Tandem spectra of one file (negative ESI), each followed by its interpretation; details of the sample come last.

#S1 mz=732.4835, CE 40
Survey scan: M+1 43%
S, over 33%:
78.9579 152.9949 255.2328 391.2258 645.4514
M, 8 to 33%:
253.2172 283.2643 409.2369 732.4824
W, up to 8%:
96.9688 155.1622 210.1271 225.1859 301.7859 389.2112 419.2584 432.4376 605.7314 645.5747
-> [M-H]- of PS 16:0_16:1, C38H72NO10P (rule-based lipid annotation). It comes off at 4.4 min.
Peak assignments: 732.4824 = C38H71NO10P- precursor; 409.2369 = C22H36NO4P-•; 391.2258 = C19H36O6P-; 389.2112 = C26H29O3-; 283.2643 = C18H35O2-; 255.2328 = C16H31O2-; 253.2172 = C16H29O2-; 225.1859 = C14H25O2-; 152.9949 = C3H6O5P-; 96.9688 = H2O4P-

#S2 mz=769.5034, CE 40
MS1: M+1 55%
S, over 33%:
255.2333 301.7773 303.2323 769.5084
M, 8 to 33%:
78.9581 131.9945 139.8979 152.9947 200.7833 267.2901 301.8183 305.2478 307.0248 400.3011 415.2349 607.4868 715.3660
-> Fragments are those of a phosphatidylglycerol (or its isomer BMP). Mass fits PG 16:0_20:4, C42H75O10P, as [M-H]-. It comes off at 4.4 min.
Peak assignments: 769.5084 = C42H74O10P- precursor; 607.4868 = C37H68O4P- (loss of C5H6O6); 305.2478 = C20H33O2-; 303.2323 = C20H31O2-; 255.2333 = C16H31O2-; 152.9947 = C3H6O5P-; 78.9581 = O3P-

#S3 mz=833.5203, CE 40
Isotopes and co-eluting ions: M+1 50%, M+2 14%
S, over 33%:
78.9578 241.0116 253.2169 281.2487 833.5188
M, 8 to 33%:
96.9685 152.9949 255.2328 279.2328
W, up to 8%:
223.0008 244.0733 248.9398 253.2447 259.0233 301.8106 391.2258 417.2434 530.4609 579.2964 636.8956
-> Head-group and chain ions give phosphatidylinositol: PI 16:1_18:1, C43H79O13P, [M-H]-. It comes off at 4.4 min.
Peak assignments: 833.5188 = C43H78O13P- precursor; 417.2434 = C28H33O3-; 281.2487 = C18H33O2-; 279.2328 = C18H31O2-; 255.2328 = C16H31O2-; 253.2169 = C16H29O2-; 241.0116 = C6H10O8P-; 223.0008 = C6H8O7P-; 152.9949 = C3H6O5P-; 96.9685 = H2O4P-

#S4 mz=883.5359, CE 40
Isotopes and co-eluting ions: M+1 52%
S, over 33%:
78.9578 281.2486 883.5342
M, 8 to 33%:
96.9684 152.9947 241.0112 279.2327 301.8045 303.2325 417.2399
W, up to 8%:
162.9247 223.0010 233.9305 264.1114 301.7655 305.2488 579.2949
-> Fragments are those of a phosphatidylinositol. Mass fits PI 18:1_20:4, C47H81O13P, as [M-H]-. Double-bond positions are not determined. It comes off at 4.4 min.
Peak assignments: 883.5342 = C47H80O13P- precursor; 579.2949 = C27H48O11P-; 417.2399 = C21H38O6P-; 305.2488 = C20H33O2-; 303.2325 = C20H31O2-; 281.2486 = C18H33O2-; 279.2327 = C18H31O2-; 241.0112 = C6H10O8P-; 223.0010 = C6H8O7P-; 152.9947 = C3H6O5P-

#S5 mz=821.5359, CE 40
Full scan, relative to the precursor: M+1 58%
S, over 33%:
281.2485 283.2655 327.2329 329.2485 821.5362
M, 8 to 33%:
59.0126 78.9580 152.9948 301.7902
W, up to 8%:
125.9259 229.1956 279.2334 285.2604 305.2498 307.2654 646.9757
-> Level 3: PG 40:6 | C46H79O10P | [M-H]-. It comes off at 4.4 min.
Peak assignments: 821.5362 = C46H78O10P- precursor; 329.2485 = C22H33O2-; 327.2329 = C22H31O2-; 281.2485 = C18H33O2-; 152.9948 = C3H6O5P-; 78.9580 = O3P-

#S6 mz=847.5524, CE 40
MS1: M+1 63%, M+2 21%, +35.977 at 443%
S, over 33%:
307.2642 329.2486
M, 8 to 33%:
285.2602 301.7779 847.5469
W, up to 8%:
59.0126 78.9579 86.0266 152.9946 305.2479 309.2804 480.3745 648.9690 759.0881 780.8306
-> Head-group and chain ions give phosphatidylglycerol (or its isomer BMP): PG 20:2_22:5, C48H81O10P, [M-H]-. It comes off at 4.4 min.
Peak assignments: 847.5469 = C48H80O10P- precursor; 329.2486 = C22H33O2-; 309.2804 = C20H37O2-; 307.2642 = C20H35O2-

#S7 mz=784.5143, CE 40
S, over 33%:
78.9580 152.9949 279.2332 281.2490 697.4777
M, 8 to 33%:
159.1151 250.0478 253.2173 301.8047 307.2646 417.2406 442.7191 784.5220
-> Lipid: PS 18:1_18:2 (C42H76NO10P, [M-H]-). It comes off at 4.4 min.
Peak assignments: 417.2406 = C21H38O6P-; 307.2646 = C20H35O2-; 281.2490 = C18H33O2-; 279.2332 = C18H31O2-; 253.2173 = C16H29O2-; 250.0478 = C8H13NO6P-; 152.9949 = C3H6O5P-; 78.9580 = O3P-

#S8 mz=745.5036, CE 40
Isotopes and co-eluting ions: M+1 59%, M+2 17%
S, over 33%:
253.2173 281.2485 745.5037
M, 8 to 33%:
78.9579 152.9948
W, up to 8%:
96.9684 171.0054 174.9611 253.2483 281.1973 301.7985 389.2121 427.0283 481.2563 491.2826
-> phosphatidylglycerol (or its isomer BMP); PG 16:1_18:1; C40H75O10P; [M-H]-. Double-bond positions are not determined. It comes off at 4.4 min.
Peak assignments: 745.5037 = C40H74O10P- precursor; 281.2485 = C18H33O2-; 253.2173 = C16H29O2-; 152.9948 = C3H6O5P-

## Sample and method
Organism: Homo sapiens; Rickettsia parkeri
MS platform: Thermo Q Exactive HF hybrid Orbitrap
Study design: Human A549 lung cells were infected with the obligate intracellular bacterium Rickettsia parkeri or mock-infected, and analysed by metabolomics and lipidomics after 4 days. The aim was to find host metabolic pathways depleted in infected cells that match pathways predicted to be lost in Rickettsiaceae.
Strain: A549
Material: A549 cells
Treatment: Rickettsia parkeri infection
Time: 4 days
Title: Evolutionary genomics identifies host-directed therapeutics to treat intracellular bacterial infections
